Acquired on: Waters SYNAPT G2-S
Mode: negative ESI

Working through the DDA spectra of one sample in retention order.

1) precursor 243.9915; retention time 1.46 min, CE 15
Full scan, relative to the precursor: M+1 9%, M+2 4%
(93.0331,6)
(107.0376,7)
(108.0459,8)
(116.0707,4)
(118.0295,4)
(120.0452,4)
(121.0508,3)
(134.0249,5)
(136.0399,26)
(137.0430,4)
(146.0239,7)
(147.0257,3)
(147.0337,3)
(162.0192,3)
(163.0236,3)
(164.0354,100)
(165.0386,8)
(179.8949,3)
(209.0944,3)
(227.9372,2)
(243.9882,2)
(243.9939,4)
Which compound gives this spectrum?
Fragments: 164.0354 C8H6NO3-, 136.0399 C7H6NO2-. Ion C8H6NO6S-, likely [M-H]- of C8H7NO6S; structure open. (p = 0.96)

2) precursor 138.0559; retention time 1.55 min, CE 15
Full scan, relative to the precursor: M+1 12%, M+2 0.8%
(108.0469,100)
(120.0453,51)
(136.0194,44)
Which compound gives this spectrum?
Fragments: 120.0453 C7H6NO-, 108.0469 C6H6NO-. Ion C7H8NO2-, likely [M-H]- of C7H9NO2; structure open. (p = 0.91).
Candidates for C7H9NO2 [M-H]-, with the chance of each: Verrucarin E, CC(=O)c1c[nH]cc1CO: 5% | 2-(hydroxymethyl)-1,2-dihydropyridine-6-carbaldehyde, O=CC1=CC=CC(CO)N1: 5% | 2-(Hydroxymethyl)-6-methylpyridin-3-ol, Cc1ccc(O)c(CO)n1: 4% | other: 86%

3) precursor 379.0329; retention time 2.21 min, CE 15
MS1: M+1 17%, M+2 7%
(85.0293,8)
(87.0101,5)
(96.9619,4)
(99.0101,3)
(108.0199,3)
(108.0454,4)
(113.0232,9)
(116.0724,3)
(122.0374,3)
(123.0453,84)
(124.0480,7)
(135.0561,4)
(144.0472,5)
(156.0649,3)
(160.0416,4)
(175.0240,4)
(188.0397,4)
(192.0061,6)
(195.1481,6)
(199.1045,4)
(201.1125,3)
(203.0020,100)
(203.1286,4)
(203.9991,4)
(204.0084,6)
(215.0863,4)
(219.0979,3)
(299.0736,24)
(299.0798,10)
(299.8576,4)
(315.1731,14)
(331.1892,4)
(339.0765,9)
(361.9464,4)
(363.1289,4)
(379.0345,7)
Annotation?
Peaks explained: 299.0798 C13H15O8-, 203.0020 C7H7O5S-, 123.0453 C7H7O2-. Ion C13H15O11S-, likely [M-H]- of C13H16O11S; structure open. Likely class: Organooxygen compounds. (p = 0.93)

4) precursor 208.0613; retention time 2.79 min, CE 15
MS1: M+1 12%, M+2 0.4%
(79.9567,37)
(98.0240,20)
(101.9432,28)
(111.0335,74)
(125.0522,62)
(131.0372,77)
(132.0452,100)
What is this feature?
Main product ions: 132.0452 C8H6NO-, 98.0240 C4H4NO2-. Ion formula probably C10H10NO4-. (p = 0.65)

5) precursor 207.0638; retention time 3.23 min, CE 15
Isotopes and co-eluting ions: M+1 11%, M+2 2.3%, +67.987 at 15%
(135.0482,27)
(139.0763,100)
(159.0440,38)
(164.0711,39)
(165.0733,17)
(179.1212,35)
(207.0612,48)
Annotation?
The ion is C9H12NaO4-. This ion alone may not settle the call. (p = 0.98)

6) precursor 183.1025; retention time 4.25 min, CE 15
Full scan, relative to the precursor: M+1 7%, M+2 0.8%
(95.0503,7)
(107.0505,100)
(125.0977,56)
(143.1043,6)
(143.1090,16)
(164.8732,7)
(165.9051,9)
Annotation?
Fragments: 125.0977 C8H13O-, 107.0505 C7H7O-. The ion is C10H15O3-. (p = 0.95)

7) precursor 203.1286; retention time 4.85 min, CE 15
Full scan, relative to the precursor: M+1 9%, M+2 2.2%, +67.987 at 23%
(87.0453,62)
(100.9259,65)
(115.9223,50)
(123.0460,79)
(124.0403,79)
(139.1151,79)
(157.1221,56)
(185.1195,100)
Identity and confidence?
Fragment formulas: 185.1195 C10H17O3-, 123.0460 C7H7O2-. The ion is C10H19O4-. (p = 1.00)

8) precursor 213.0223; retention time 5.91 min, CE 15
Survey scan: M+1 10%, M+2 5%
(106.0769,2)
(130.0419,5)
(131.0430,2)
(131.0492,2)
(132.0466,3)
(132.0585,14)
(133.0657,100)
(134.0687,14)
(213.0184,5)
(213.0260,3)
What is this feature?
Ion C9H9O4S-, likely [M-H]- of C9H10O4S; structure open. Likely class: Organic sulfuric acids and derivatives. (p = 0.98).
Candidates for C9H10O4S [M-H]-, with the chance of each: (4-prop-1-enylphenyl) hydrogen sulfate, CC=Cc1ccc(OS(=O)(=O)O)cc1 (in silico): 7% | (3-prop-2-enylphenyl) hydrogen sulfate, C=CCc1cccc(OS(=O)(=O)O)c1: 4% | other: 89%
